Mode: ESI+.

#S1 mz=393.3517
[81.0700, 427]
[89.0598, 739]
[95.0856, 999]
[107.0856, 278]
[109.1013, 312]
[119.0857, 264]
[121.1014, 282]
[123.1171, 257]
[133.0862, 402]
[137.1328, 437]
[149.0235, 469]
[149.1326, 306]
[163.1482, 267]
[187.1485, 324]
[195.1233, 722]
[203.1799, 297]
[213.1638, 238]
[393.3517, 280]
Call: Composition C29H45+; not identified further. Another ion of the same compound would help confirm this. Estimated probability 0.96. RT = 391 s

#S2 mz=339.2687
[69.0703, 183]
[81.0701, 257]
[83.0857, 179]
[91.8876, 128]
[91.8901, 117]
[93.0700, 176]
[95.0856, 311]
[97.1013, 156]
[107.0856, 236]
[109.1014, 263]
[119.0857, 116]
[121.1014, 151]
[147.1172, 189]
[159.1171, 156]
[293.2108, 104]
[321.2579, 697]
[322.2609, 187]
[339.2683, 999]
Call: Precursor ion composition C24H35O+; no structure assigned. RT = 371 s

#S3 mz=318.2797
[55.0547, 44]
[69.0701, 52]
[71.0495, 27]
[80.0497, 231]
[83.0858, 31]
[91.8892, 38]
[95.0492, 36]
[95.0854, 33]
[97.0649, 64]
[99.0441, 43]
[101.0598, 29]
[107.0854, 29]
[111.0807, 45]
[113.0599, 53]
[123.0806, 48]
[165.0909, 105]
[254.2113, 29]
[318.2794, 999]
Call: Composition C21H36NO+; not identified further. Estimated probability 0.97. RT = 259 s.
Chance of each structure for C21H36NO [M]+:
0.06 16-pyridin-1-ium-1-ylhexadecanal, O=CCCCCCCCCCCCCCCC[n+]1ccccc1
0.05 CC(=O)CCCCCCCCCCCCCC[n+]1ccccc1 (in silico)
0.89 not listed

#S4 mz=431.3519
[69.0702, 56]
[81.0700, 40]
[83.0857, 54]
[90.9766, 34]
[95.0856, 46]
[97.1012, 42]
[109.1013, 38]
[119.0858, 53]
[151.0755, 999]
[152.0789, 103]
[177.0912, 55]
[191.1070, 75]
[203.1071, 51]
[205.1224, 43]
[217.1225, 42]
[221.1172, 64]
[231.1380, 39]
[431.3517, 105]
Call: Composition C28H47O3+; not identified further. Estimated probability 1.00. RT = 368 s

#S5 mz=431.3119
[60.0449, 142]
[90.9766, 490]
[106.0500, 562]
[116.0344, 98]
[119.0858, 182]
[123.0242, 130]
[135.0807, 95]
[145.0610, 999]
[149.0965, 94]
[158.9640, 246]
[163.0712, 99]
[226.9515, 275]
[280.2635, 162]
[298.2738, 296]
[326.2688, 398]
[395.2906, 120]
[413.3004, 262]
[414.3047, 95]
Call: Likely formula C22H42N2O6 ([M+H]+, ion C22H43N2O6+). Likely class: Carboxylic acids and derivatives. Estimated probability 0.97. RT = 322 s.
Chance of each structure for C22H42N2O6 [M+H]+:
0.30 N-3-hydroxy-13-methyl-hexadecanoyl glycyl-serine, CC(C)CCCCCCCCCCCC(O)CC(=O)NCC(=O)NC(CO)C(=O)O
0.03 CCCCCCCCCCCCCCC(O)CC(=O)NCC(=O)NC(CO)C(=O)O (in silico)
0.03 CCCC(C)CCCCCCCCCC(O)CC(=O)NCC(=O)NC(CO)C(=O)O
0.64 not listed

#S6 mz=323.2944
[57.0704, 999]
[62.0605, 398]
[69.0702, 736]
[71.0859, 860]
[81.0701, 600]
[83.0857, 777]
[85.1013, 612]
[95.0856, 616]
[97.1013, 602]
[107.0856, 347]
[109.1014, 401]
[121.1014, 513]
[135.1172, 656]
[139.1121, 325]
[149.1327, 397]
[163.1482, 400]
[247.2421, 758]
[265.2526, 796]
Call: Composition C21H39O2+; not identified further. Estimated probability 1.00. RT = 361 s

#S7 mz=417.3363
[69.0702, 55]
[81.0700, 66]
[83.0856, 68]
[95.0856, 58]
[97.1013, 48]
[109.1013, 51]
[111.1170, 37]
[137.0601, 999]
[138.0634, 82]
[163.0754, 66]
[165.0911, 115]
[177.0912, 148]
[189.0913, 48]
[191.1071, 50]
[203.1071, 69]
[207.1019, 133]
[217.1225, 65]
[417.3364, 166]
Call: Composition C27H45O3+; not identified further. Estimated probability 0.99. RT = 355 s

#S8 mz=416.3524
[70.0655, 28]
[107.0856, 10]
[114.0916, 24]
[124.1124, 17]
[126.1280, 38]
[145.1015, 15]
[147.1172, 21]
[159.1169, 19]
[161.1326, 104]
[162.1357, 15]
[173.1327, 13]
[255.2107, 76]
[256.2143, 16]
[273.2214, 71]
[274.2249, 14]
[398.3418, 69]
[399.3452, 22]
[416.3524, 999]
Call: C27H45NO2, [M+H]+: Tomatidine or an isomer (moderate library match). CC1CCC2(NC1)OC1CC3C4CCC5CC(O)CCC5(C)C4CCC3(C)C1C2C. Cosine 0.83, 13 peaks. RT = 241 s

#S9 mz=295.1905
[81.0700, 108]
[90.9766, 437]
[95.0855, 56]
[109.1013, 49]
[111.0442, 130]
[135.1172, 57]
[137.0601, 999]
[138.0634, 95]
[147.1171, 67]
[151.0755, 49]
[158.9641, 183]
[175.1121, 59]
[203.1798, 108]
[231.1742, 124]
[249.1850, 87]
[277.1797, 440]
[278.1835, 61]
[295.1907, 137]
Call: Composition C17H27O4+; not identified further. Estimated probability 0.99. RT = 315 s

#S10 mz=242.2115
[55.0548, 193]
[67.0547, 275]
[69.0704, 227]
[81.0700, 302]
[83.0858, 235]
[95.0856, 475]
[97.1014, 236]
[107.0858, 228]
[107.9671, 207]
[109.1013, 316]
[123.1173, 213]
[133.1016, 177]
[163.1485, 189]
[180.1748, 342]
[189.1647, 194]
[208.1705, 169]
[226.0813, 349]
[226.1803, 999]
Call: Composition C14H28NO2+; not identified further. Estimated probability 1.00. RT = 270 s

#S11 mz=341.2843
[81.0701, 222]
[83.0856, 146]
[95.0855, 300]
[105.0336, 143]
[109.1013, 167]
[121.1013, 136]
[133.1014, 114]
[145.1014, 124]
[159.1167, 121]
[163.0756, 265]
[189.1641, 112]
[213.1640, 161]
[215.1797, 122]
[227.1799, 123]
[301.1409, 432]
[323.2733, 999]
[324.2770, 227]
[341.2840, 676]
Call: Composition C24H37O+; not identified further. Likely class: Steroids and steroid derivatives. Estimated probability 0.99. RT = 346 s

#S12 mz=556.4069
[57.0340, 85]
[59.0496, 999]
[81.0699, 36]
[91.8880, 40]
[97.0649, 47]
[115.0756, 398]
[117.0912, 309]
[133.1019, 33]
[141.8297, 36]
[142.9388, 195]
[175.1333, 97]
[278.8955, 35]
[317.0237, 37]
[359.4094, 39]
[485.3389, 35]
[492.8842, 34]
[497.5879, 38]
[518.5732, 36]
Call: Likely formula C27H54O10 ([M+NH4]+, ion C27H58NO10+). Estimated probability 0.92. RT = 263 s.
Chance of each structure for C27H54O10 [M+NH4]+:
0.11 CC(O)COC(C)COC(C)COC(C)COC(C)COC(C)COC(C)COC(C)COCC1CO1 (in silico)
0.03 CC(CO)OCC(C)OCC(C)OCC(C)OCC(C)OCC(C)OCC(C)OCC(C)OCC1CO1 (in silico)
0.86 not listed

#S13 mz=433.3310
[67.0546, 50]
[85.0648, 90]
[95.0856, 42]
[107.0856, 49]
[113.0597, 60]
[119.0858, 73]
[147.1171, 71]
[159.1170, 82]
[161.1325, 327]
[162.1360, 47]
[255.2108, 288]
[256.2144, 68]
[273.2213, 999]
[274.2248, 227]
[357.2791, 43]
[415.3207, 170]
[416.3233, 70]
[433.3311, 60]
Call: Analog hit: Tigogenin | CC1CCC2(OC1)OC1CC3C4CCC5CC(O)CCC5(C)C4CCC3(C)C1C2C | [M+H]+ | delta +15.9949 | +O. Likely C27H44O4, observed as [M+H]+. The formula is firmer than the structure. RT = 342 s

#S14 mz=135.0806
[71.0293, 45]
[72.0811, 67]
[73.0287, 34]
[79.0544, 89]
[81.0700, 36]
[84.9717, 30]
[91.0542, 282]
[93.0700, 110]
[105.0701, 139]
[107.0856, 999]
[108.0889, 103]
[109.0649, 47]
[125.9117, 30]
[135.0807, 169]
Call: Likely formula C9H10O ([M+H]+, ion C9H11O+). Likely class: Benzene and substituted derivatives. Estimated probability 0.87. RT = 251 s.
Chance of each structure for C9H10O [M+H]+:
0.15 3,4-Dimethylbenzaldehyde, Cc1ccc(C=O)cc1C
0.07 2,4-Dimethylbenzaldehyde, Cc1ccc(C=O)c(C)c1
0.04 3,5-Dimethylbenzaldehyde, Cc1cc(C)cc(C=O)c1
0.74 not listed

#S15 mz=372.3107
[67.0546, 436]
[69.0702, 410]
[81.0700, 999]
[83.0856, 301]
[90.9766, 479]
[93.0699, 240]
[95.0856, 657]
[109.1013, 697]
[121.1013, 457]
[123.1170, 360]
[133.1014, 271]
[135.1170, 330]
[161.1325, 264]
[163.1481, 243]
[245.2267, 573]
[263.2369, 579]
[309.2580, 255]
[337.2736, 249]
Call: Tentative: MG 18:2 (C21H38O4, [M+NH4]+). The chain is known only by its carbons and double bonds. RT = 379 s

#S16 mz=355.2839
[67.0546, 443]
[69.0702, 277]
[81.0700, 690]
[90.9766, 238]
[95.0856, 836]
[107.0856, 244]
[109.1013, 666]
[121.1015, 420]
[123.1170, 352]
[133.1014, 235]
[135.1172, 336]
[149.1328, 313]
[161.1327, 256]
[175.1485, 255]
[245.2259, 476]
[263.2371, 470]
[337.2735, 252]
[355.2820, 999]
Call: [M+H]+ of C21H38O4. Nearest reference: MG 18:2; the fit is partial. RT = 380 s

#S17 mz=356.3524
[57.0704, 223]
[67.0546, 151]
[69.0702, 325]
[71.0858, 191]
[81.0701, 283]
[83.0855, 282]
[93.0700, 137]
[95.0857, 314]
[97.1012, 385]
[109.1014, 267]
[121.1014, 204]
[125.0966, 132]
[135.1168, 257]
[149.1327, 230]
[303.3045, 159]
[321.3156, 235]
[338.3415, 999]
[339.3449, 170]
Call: Composition C22H46NO2+; not identified further. Estimated probability 0.99. RT = 389 s

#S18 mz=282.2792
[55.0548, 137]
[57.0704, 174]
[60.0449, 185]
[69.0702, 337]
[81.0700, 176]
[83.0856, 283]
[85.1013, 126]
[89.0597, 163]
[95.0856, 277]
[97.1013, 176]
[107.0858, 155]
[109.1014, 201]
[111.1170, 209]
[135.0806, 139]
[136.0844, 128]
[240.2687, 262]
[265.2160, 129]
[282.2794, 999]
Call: Composition C18H36NO+; not identified further. Estimated probability 0.99. RT = 290 s.
Chance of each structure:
0.09 N-[(2S,3R)-3-hydroxyhexadecan-2-yl]acetamide, CCCCCCCCCCCCCC(O)C(C)NC(C)=O as [M+H-H2O]+
0.07 N-hexadec-1-enylacetamide, CCCCCCCCCCCCCCC=CNC(C)=O as [M+H]+
0.84 not listed

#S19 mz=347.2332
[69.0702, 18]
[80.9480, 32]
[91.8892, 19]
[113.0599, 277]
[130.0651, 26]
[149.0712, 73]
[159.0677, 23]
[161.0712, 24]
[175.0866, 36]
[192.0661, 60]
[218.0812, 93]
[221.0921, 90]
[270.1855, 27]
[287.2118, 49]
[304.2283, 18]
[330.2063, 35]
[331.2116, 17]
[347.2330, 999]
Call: Likely formula C20H30N2O3 ([M+H]+, ion C20H31N2O3+). Estimated probability 0.82. RT = 258 s

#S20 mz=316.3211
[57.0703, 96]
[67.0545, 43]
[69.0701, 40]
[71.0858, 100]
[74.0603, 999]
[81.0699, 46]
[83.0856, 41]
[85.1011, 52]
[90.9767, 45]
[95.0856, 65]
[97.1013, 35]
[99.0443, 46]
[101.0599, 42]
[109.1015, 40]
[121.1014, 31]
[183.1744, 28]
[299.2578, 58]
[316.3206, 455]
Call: Likely formula C19H41NO2 ([M+H]+, ion C19H42NO2+). Estimated probability 0.92. RT = 319 s

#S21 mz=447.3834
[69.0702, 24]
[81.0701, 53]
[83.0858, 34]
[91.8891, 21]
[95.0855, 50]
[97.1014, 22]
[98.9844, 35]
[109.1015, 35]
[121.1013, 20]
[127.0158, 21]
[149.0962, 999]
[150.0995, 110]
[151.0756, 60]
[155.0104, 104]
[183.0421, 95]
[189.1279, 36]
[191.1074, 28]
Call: The ion is best explained as C29H51O3+. RT = 348 s

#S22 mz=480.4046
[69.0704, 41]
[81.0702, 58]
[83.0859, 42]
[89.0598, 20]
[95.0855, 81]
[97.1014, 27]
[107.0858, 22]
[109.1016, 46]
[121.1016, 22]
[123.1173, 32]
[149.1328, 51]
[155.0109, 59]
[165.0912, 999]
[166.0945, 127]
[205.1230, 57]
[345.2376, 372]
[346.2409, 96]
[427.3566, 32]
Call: Likely formula C29H50O4 ([M+NH4]+, ion C29H54NO4+). Estimated probability 0.95. RT = 361 s.
Chance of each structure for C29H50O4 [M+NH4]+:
0.30 Cc1c(C)c2c(c(C)c1O)CCC(C)(CCCC(C)CCCC(C)(O)CCCC(C)(C)O)O2
0.05 Cc1c(C)c2c(c(C)c1O)CCC(C)(CCCC(C)CC(O)CC(C)CCCC(C)(C)O)O2
0.65 not listed

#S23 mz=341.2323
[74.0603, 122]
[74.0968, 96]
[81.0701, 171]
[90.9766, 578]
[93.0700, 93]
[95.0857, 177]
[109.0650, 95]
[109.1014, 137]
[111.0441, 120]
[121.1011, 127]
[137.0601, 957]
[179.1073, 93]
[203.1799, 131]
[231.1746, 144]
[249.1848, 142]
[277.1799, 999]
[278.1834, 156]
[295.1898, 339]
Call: Likely formula C19H32O5 ([M+H]+, ion C19H33O5+). Estimated probability 0.92. RT = 317 s.
Chance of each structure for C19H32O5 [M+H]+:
0.26 COC(=O)CCCCCCCCCCC1(OC)OC(=O)C(C)=C1C
0.03 CCOC(=O)CCCCCCCCCCC1(O)OC(=O)C(C)=C1C (in silico)
0.71 not listed

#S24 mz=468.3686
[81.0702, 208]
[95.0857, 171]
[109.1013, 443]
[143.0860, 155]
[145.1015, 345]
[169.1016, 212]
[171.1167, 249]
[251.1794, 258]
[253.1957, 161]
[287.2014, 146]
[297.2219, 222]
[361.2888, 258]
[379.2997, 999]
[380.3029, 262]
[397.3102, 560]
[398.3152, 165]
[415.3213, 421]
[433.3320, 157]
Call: Likely formula C27H46O5 ([M+NH4]+, ion C27H50NO5+). Estimated probability 0.94. RT = 245 s

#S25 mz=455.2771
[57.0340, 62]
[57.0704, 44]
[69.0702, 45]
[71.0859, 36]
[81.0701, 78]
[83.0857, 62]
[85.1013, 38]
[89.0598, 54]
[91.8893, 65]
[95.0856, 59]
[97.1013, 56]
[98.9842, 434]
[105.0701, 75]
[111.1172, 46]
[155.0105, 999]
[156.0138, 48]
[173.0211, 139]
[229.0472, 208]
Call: Composition C21H44O8P+; not identified further. Likely class: Glycerophospholipids. Estimated probability 0.98. RT = 328 s

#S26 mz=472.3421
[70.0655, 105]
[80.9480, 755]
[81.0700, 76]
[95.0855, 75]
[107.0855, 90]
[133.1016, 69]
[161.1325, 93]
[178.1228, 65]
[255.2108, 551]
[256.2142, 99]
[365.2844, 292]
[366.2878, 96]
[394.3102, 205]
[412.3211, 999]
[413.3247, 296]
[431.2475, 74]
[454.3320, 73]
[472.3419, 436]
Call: Composition C29H46NO4+; not identified further. Likely class: Steroids and steroid derivatives. Estimated probability 1.00. RT = 298 s

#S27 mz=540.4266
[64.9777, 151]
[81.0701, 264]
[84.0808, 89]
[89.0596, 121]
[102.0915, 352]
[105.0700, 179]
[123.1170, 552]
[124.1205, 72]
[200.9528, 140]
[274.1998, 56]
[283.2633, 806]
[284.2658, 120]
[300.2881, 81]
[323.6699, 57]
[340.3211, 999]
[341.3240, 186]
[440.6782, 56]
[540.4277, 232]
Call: Likely formula C31H57NO6 ([M+H]+, ion C31H58NO6+). Likely class: Fatty Acyls. Estimated probability 0.91. RT = 340 s.
Chance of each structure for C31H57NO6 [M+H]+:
0.23 CCCCCCCCCCCCCCCC(=O)OCCN1C(C)(C)CC(OC(=O)CCC(=O)O)CC1(C)C (in silico)
0.77 not listed

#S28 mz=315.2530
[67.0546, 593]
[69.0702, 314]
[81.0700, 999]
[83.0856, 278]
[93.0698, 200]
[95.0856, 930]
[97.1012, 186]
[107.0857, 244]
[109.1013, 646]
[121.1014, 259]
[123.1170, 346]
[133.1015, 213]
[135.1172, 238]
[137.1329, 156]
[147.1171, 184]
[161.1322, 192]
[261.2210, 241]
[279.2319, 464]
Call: Likely formula C18H34O4 ([M+H]+, ion C18H35O4+). Estimated probability 0.79. RT = 276 s.
Chance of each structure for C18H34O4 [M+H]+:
0.10 18-hydroxy-(9,10)-epoxy-octadecanoate, O=C(O)CCCCCCCC1OC1CCCCCCCCO
0.90 not listed

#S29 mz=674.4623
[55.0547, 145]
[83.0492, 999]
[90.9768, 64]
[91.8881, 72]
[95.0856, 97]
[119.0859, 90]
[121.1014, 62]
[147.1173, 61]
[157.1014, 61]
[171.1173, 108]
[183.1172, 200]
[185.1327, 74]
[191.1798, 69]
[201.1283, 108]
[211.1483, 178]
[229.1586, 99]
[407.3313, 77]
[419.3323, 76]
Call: Likely formula C39H60O8 ([M+NH4]+, ion C39H64NO8+). Estimated probability 0.95. RT = 385 s.
Chance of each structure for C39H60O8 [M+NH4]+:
0.06 CC=CC(=O)OCC12C(O)CC3(C)C(=CCC4C5(C)CCC(O)C(C)(COC(=O)C(C)=CC)C5CCC43C)C1CC(C)(C)C(O)C2O
0.05 CC=C(C)C(=O)OC1C(O)C(C)(C)CC2C3=CCC4C5(C)CCC(O)C(C)(C)C5CCC4(C)C3(C)CC(OC(C)=O)C21COC(C)=O
0.05 CC=C(C)C(=O)OC1C(OC(C)=O)C2(CO)C(OC(C)=O)CC3(C)C(=CCC4C5(C)CCC(O)C(C)(C)C5CCC43C)C2CC1(C)C (in silico)
0.03 CC=C(C)C(=O)OC1C(OC(=O)C(C)=CC)C2(CO)C(CC1(C)C)C1=CCC3C4(C)CCC(O)C(C)C4CCC3(C)C1(C)C(O)C2O
0.81 not listed
